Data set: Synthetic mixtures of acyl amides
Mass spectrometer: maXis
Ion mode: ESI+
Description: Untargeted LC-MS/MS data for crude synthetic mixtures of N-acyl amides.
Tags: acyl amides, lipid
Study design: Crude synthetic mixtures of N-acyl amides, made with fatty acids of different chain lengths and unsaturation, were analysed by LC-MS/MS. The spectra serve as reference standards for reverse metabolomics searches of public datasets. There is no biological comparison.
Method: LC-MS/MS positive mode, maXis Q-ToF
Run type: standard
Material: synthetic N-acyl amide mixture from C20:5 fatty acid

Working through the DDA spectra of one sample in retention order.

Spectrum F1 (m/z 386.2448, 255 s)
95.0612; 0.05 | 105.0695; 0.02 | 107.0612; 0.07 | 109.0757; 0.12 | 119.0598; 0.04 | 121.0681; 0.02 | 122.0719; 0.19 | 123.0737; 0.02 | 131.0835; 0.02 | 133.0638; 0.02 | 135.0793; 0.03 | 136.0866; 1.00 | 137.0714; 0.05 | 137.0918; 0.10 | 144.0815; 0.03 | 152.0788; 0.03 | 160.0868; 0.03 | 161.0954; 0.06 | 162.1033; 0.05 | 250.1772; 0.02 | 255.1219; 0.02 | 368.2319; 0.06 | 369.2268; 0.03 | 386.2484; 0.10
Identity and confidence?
Best ion formula, uncertain: C22H32N3O3+.
Peak formulas, by exact mass: m/z 95.0612 C5H7N2+; m/z 107.0612 C6H7N2+; m/z 109.0757 C6H9N2+; m/z 122.0719 C6H8N3+; m/z 136.0866 C7H10N3+; m/z 137.0714 C7H9N2O+; m/z 162.1033 C9H12N3+; m/z 386.2484 C22H32N3O3+ precursor

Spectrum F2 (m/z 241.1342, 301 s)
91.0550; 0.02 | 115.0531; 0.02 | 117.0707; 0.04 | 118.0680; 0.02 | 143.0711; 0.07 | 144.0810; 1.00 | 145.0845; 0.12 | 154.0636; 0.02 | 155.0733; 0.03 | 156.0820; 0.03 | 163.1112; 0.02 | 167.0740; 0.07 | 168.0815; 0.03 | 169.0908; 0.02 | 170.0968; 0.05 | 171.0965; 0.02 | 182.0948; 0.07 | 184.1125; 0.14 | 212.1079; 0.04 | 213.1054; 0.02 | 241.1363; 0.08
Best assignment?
Likely formula C15H16N2O ([M+H]+, ion C15H17N2O+). Class: Indoles and derivatives.
Peak formulas, by exact mass: m/z 117.0707 C9H9+; m/z 144.0810 C10H10N+ (C5H7NO lost); m/z 170.0968 C12H12N+ (C3H5NO lost); m/z 184.1125 C13H14N+ (C2H3NO lost); m/z 241.1363 C15H17N2O+ precursor
Ranked candidates for C15H16N2O [M+H]+: 2,4,6,7,12,12b-hexahydro-1H-indolo[2,3-a]quinolizin-3-one, O=C1CCC2c3[nH]c4ccccc4c3CCN2C1 (0.11); N-[2-(1H-indol-3-yl)ethyl]pent-4-ynamide, C#CCCC(=O)NCCc1c[nH]c2ccccc12 (0.04); other (0.85)

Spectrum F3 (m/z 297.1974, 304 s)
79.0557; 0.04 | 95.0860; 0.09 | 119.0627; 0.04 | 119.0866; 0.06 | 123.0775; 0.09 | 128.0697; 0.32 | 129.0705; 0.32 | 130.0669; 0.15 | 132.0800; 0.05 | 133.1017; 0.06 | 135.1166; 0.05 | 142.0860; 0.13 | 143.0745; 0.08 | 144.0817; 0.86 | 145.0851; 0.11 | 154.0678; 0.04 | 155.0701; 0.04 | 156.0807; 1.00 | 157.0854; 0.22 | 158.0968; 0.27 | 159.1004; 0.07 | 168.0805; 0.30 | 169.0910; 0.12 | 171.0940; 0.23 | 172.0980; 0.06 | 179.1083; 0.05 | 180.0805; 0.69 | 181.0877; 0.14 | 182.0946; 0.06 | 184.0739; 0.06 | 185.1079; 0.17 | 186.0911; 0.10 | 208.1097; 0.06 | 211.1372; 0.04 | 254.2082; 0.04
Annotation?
Ion formula C19H25N2O+; adduct and structure open.
Peak formulas, by exact mass: m/z 95.0860 C7H11+; m/z 119.0866 C9H11+; m/z 129.0705 C10H9+; m/z 133.1017 C10H13+; m/z 135.1166 C10H15+; m/z 144.0817 C10H10N+; m/z 156.0807 C11H10N+; m/z 158.0968 C11H12N+; m/z 168.0805 C12H10N+; m/z 180.0805 C13H10N+; m/z 185.1079 C12H13N2+; m/z 186.0911 C12H12NO+

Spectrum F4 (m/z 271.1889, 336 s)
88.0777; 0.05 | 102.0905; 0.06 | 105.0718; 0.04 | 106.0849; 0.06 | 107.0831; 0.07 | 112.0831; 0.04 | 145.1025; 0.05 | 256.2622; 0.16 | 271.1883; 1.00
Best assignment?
No confident match or formula.

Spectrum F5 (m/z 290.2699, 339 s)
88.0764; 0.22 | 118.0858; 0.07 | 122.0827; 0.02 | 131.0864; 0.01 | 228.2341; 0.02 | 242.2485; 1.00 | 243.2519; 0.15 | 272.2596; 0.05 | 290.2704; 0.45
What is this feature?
Likely formula C16H35NO3 ([M+H]+, ion C16H36NO3+).
Peak formulas, by exact mass: m/z 88.0764 C4H10NO+; m/z 118.0858 C5H12NO2+; m/z 242.2485 C15H32NO+ (CH4O2 lost); m/z 272.2596 C16H34NO2+ (H2O lost); m/z 290.2704 C16H36NO3+ precursor
Ranked candidates for C16H35NO3 [M+H]+: N,N-bis(2-hydroxyethyl)dodecan-1-amine oxide, CCCCCCCCCCCC[N+]([O-])(CCO)CCO (0.46); other (0.54)

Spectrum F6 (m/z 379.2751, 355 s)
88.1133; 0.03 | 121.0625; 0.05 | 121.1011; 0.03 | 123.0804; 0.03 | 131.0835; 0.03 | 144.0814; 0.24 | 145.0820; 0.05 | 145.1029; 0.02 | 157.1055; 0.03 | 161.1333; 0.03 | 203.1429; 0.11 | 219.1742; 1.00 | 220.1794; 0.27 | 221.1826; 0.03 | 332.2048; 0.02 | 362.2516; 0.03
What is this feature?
Likely formula C25H34N2O ([M+H]+, ion C25H35N2O+).
Peak formulas, by exact mass: m/z 144.0814 C10H10N+; m/z 203.1429 C14H19O+; m/z 219.1742 C15H23O+
Ranked candidates for C25H34N2O [M+H]+: CC(C)(C)c1cc(CNCCc2c[nH]c3ccccc23)cc(C(C)(C)C)c1O (in silico) (0.21); other (0.79)

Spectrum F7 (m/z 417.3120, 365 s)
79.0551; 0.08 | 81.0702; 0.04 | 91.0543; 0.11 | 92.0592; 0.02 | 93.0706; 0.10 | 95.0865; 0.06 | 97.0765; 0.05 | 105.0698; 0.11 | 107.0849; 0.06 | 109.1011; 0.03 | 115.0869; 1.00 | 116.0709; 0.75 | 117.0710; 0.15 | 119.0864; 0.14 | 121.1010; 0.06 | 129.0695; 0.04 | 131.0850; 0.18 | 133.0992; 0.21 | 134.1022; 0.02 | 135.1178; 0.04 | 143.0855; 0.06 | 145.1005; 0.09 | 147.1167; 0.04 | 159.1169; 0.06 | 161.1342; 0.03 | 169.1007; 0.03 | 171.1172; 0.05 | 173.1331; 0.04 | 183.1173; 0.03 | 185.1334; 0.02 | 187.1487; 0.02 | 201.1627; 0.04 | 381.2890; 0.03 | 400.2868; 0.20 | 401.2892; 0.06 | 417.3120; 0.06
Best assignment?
Likely formula C25H40N2O3 ([M+H]+, ion C25H41N2O3+). Class: Carboxylic acids and derivatives.
Peak formulas, by exact mass: m/z 79.0551 C6H7+; m/z 91.0543 C7H7+; m/z 93.0706 C7H9+; m/z 95.0865 C7H11+; m/z 97.0765 C5H9N2+; m/z 105.0698 C8H9+; m/z 107.0849 C8H11+; m/z 115.0869 C5H11N2O+; m/z 116.0709 C5H10NO2+; m/z 117.0710 C9H9+; m/z 119.0864 C9H11+; m/z 121.1010 C9H13+; m/z 131.0850 C10H11+; m/z 143.0855 C11H11+; m/z 147.1167 C11H15+; m/z 159.1169 C12H15+; m/z 171.1172 C13H15+; m/z 400.2868 C25H38NO3+ (NH3 lost); m/z 417.3120 C25H41N2O3+ precursor

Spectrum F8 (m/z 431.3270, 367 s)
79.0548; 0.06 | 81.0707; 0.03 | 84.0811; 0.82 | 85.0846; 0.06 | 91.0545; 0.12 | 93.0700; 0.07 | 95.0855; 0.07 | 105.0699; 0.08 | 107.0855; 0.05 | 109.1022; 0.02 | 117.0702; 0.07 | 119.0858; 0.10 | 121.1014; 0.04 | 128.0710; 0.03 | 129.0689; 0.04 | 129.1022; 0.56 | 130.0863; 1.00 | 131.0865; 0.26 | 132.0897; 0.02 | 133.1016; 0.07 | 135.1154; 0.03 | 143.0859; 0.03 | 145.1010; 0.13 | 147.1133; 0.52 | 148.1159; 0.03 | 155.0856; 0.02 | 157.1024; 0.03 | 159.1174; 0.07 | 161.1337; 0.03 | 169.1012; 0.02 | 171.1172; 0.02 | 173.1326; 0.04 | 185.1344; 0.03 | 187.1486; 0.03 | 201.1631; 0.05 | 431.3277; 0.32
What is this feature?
FA 20:5 amide of lysine, C26H42N2O3, [M+H]+ (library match).
Peak formulas, by exact mass: m/z 79.0548 C6H7+; m/z 81.0707 C6H9+; m/z 84.0811 C5H10N+; m/z 91.0545 C7H7+; m/z 93.0700 C7H9+; m/z 95.0855 C7H11+; m/z 105.0699 C8H9+; m/z 107.0855 C8H11+; m/z 109.1022 C8H13+; m/z 117.0702 C9H9+; m/z 119.0858 C9H11+; m/z 121.1014 C9H13+; m/z 129.1022 C6H13N2O+; m/z 130.0863 C6H12NO2+; m/z 131.0865 C10H11+; m/z 133.1016 C10H13+; m/z 143.0859 C11H11+; m/z 145.1010 C11H13+; m/z 147.1133 C6H15N2O2+; m/z 155.0856 C12H11+; m/z 157.1024 C12H13+; m/z 159.1174 C12H15+; m/z 161.1337 C12H17+; m/z 169.1012 C13H13+; m/z 171.1172 C13H15+; m/z 173.1326 C13H17+; m/z 187.1486 C14H19+; m/z 431.3277 C26H43N2O3+ precursor
